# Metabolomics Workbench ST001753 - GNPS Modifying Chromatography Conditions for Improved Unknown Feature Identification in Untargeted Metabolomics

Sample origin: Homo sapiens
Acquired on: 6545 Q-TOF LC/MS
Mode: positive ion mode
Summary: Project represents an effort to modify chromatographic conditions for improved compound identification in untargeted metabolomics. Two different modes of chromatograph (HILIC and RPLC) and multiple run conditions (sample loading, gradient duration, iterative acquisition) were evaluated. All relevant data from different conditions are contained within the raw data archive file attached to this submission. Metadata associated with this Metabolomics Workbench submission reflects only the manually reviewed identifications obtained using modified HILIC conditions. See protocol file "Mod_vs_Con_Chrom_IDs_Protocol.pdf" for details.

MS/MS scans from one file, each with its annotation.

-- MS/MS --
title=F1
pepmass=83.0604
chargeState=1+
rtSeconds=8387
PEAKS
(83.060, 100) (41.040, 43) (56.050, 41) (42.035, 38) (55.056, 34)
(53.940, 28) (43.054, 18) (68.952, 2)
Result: The ion is C4H7N2+.
Fragment ions: 41.040 = C3H5+ loss of CH2N2; 42.035 = C2H4N+ loss of C2H3N; 43.054 = C3H7+ loss of CN2; 56.050 = C3H6N+ loss of HCN; 83.060 = precursor

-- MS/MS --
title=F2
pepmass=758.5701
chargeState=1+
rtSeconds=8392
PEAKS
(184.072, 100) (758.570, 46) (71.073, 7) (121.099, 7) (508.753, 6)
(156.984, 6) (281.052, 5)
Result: Level 3: PC 34:2 | C42H80NO8P | [M+H]+.
Fragment ions: 184.072 = C5H15NO4P+; 758.570 = precursor

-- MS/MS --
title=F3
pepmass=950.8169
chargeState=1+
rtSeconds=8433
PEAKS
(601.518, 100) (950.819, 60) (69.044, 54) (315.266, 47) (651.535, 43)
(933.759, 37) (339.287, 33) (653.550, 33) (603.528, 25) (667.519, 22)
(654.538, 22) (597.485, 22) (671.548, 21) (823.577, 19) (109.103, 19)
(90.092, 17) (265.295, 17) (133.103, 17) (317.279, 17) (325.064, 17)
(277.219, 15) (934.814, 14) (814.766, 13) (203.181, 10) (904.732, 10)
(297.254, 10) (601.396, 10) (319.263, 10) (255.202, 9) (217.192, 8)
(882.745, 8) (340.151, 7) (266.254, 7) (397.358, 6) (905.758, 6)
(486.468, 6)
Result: The ion is C61H108NO6+. Likely class: Glycerolipids.
Fragment ions: 203.181 = C15H23+; 315.266 = C22H35O+; 319.263 = C21H35O2+; 339.287 = C21H39O3+; 486.468 = C33H60NO+; 597.485 = C39H65O4+; 601.518 = C39H69O4+; 651.535 = C43H71O4+; 653.550 = C43H73O4+; 814.766 = C53H100NO4+; 905.758 = C59H101O6+ loss of C2H7N; 950.819 = precursor

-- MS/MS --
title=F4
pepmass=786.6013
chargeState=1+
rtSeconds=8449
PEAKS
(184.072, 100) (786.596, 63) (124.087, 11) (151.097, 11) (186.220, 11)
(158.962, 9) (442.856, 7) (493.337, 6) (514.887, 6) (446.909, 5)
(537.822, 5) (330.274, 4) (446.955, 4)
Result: phosphatidylcholine; PC 36:2; C44H84NO8P; [M+H]+. Sum composition; the individual chains are not resolved.
Fragment ions: 151.097 = C6H15O4+; 184.072 = C5H15NO4P+; 786.596 = precursor

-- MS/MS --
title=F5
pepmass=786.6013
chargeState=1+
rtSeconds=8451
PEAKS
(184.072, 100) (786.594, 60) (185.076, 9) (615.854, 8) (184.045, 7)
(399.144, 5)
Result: Level 3: PC 36:2 | C44H84NO8P | [M+H]+.
Fragment ions: 184.072 = C5H15NO4P+; 786.594 = precursor

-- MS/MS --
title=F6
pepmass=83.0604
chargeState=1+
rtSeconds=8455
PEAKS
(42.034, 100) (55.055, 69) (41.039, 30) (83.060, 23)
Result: The ion is C4H7N2+.
Fragment ions: 41.039 = C3H5+ loss of CH2N2; 42.034 = C2H4N+ loss of C2H3N; 83.060 = precursor

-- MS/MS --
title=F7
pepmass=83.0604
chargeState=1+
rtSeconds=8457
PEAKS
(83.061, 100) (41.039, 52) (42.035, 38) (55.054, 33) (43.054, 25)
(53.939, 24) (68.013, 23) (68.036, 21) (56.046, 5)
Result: The ion is C4H7N2+.
Fragment ions: 41.039 = C3H5+ loss of CH2N2; 42.035 = C2H4N+ loss of C2H3N; 43.054 = C3H7+ loss of CN2; 83.061 = precursor

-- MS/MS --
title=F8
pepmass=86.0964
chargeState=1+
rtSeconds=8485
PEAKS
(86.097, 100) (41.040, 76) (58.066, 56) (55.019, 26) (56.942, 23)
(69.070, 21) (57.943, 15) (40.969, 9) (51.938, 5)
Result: C5H12N+; most likely C5H11N as [M+H]+. No structure assigned.
Candidates for C5H11N [M+H]+, with the chance of each: 2-ethyl-3-methylaziridine, CCC1NC1C 0.08; 2-Methylpyrrolidine, CC1CCCN1 0.04; something else 0.88
Fragment ions: 41.040 = C3H5+ loss of C2H7N; 58.066 = C3H8N+ loss of C2H4; 69.070 = C5H9+ loss of NH3; 86.097 = precursor

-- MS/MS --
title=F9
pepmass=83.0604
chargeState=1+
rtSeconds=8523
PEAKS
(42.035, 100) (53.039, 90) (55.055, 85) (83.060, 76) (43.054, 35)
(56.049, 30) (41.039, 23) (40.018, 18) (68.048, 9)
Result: The ion is C4H7N2+.
Fragment ions: 40.018 = C2H2N+ loss of C2H5N; 41.039 = C3H5+ loss of CH2N2; 42.035 = C2H4N+ loss of C2H3N; 43.054 = C3H7+ loss of CN2; 56.049 = C3H6N+ loss of HCN; 83.060 = precursor

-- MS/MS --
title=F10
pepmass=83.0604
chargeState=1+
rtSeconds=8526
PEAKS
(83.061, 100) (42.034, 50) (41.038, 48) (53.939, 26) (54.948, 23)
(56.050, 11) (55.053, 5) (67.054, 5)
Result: The ion is C4H7N2+.
Fragment ions: 41.038 = C3H5+ loss of CH2N2; 42.034 = C2H4N+ loss of C2H3N; 56.050 = C3H6N+ loss of HCN; 83.061 = precursor

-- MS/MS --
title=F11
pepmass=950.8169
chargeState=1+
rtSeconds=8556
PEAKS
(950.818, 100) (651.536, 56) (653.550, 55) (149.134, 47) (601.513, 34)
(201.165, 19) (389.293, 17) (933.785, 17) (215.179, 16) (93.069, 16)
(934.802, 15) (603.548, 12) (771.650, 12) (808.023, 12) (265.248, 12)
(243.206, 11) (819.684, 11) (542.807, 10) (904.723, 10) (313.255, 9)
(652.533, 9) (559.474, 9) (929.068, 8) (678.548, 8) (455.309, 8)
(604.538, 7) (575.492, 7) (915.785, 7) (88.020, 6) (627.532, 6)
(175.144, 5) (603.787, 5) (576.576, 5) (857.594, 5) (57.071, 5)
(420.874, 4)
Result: The ion is C61H108NO6+. Likely class: Glycerolipids.
Fragment ions: 57.071 = C4H9+; 93.069 = C7H9+; 201.165 = C15H21+; 215.179 = C16H23+; 603.548 = C43H71O+; 627.532 = C41H71O4+; 651.536 = C43H71O4+; 652.533 = C42H70NO4+; 653.550 = C43H73O4+; 678.548 = C44H72NO4+; 771.650 = C49H87O6+; 819.684 = C54H91O5+; 915.785 = C61H103O5+ loss of H2O + NH3; 933.785 = C61H105O6+ loss of NH3; 950.818 = precursor

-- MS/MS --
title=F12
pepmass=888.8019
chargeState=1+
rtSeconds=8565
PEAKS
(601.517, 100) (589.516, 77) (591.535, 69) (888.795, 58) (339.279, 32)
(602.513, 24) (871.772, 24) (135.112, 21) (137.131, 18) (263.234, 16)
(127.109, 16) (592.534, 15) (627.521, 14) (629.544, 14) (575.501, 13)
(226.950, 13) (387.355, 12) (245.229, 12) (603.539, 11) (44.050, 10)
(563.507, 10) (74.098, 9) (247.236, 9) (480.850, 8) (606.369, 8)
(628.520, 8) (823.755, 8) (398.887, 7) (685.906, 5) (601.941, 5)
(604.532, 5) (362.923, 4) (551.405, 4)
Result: The ion is C56H106NO6+. Likely class: Glycerolipids.
Fragment ions: 137.131 = C10H17+; 263.234 = C18H31O+; 575.501 = C37H67O4+; 589.516 = C38H69O4+; 591.535 = C38H71O4+; 601.517 = C39H69O4+; 602.513 = C38H68NO4+; 604.532 = C38H70NO4+; 823.755 = C55H99O4+ loss of CH7NO2; 871.772 = C56H103O6+ loss of NH3; 888.795 = precursor

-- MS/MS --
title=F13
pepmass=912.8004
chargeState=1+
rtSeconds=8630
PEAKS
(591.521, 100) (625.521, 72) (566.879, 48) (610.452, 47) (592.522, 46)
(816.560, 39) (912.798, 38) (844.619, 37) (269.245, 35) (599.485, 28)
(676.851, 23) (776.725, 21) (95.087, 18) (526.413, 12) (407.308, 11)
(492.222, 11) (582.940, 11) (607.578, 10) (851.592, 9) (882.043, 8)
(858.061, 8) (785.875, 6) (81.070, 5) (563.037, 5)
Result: The ion is C58H106NO6+. Likely class: Glycerolipids.
Fragment ions: 81.070 = C6H9+; 269.245 = C17H33O2+; 526.413 = C30H56NO6+; 607.578 = C43H75O+; 625.521 = C41H69O4+; 776.725 = C53H94NO2+; 912.798 = precursor

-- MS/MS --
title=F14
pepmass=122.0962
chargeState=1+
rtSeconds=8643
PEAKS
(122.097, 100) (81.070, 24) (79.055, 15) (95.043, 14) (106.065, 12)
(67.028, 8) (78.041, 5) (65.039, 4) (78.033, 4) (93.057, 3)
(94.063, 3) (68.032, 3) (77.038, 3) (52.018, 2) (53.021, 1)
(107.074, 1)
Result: The ion is C8H12N+.
Fragment ions: 52.018 = C3H2N+ loss of C5H10; 65.039 = C5H5+ loss of C3H7N; 77.038 = C6H5+ loss of C2H7N; 78.033 = C5H4N+ loss of C3H8; 81.070 = C6H9+ loss of C2H3N; 106.065 = C7H8N+ loss of CH4; 122.097 = precursor

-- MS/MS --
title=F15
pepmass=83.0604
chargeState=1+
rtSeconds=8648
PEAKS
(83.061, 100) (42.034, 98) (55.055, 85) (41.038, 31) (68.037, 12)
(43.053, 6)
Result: The ion is C4H7N2+.
Fragment ions: 41.038 = C3H5+ loss of CH2N2; 42.034 = C2H4N+ loss of C2H3N; 43.053 = C3H7+ loss of CN2; 83.061 = precursor

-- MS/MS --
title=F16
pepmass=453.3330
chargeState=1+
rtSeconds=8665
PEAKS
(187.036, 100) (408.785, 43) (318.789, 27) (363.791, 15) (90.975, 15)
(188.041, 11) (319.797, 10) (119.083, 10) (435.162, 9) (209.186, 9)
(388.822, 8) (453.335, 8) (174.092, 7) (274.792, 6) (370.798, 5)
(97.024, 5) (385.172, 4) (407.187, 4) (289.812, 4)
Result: No confident match or formula.

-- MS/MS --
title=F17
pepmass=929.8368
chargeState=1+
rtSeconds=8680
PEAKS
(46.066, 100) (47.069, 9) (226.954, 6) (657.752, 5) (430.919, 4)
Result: Not annotated.

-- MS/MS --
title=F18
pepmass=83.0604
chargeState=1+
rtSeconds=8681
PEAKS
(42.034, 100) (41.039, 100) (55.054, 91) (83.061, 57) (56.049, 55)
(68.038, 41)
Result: The ion is C4H7N2+.
Fragment ions: 41.039 = C3H5+ loss of CH2N2; 42.034 = C2H4N+ loss of C2H3N; 56.049 = C3H6N+ loss of HCN; 83.061 = precursor
